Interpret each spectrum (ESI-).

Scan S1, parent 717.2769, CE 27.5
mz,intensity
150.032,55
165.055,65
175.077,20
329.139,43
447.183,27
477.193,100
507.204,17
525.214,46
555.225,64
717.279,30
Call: Ion C36H45O15-, likely [M-H]- of C36H46O15; structure open.
Peaks:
  150.032 = C8H6O3-•
  165.055 = C9H9O3-
  175.077 = C11H11O2-
  329.139 = C19H21O5-
  447.183 = C27H27O6-
  477.193 = C28H29O7-
  507.204 = C29H31O8-
  525.214 = C29H33O9- (loss of C7H12O6)
  555.225 = C30H35O10- (loss of C6H10O5)
  717.279 = C36H45O15- (precursor)

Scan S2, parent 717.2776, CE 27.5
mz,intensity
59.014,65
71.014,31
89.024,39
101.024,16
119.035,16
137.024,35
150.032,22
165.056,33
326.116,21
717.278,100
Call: Ion C36H45O15-, likely [M-H]- of C36H46O15; structure open.
Peaks:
  59.014 = C2H3O2-
  71.014 = C3H3O2-
  89.024 = C3H5O3-
  101.024 = C4H5O3-
  119.035 = C4H7O4-
  137.024 = C7H5O3-
  150.032 = C8H6O3-•
  165.056 = C9H9O3-
  326.116 = C19H18O5-•
  717.278 = C36H45O15- (precursor)

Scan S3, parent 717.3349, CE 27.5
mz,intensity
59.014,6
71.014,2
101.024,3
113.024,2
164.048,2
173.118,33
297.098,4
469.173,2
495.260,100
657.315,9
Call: Ion C34H53O16-, likely [M+CH3COO]- of C32H50O14; structure open. Likely class: Prenol lipids.
Peaks:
  59.014 = C2H3O2-
  173.118 = C9H17O3-
  495.260 = C26H39O9-
  657.315 = C32H49O14- (loss of C2H4O2)

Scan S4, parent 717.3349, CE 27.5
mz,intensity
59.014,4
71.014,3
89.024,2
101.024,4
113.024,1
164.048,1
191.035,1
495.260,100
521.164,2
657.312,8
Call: Ion C34H53O16-, likely [M+CH3COO]- of C32H50O14; structure open. Likely class: Prenol lipids.
Peaks:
  101.024 = C4H5O3-
  495.260 = C26H39O9-
  657.312 = C32H49O14- (loss of C2H4O2)

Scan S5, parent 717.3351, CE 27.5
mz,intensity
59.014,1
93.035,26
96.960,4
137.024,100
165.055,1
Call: No confident match or formula.

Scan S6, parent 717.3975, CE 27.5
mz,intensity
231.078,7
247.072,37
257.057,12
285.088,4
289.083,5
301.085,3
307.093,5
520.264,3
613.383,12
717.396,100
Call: No annotation.

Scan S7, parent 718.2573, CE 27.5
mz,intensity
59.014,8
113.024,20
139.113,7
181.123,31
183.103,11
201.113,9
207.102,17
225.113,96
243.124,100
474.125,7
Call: Precursor ion composition C31H44NO18-; no structure assigned.
Peaks:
  59.014 = C2H3O2-
  113.024 = C5H5O3-
  139.113 = C9H15O-
  181.123 = C11H17O2-
  183.103 = C10H15O3-
  201.113 = C10H17O4-
  207.102 = C12H15O3-
  225.113 = C12H17O4-
  243.124 = C12H19O5-
  474.125 = C19H24NO13-

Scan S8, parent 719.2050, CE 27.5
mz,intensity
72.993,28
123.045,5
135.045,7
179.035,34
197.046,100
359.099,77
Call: Composition C30H39O20-; not identified further.
Peaks:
  72.993 = C2HO3-
  123.045 = C7H7O2-
  135.045 = C8H7O2-
  179.035 = C9H7O4-
  197.046 = C9H9O5-
  359.099 = C15H19O10-

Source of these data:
Study organism: Coptis chinensis
Acquired on: Q Exactive
Dataset: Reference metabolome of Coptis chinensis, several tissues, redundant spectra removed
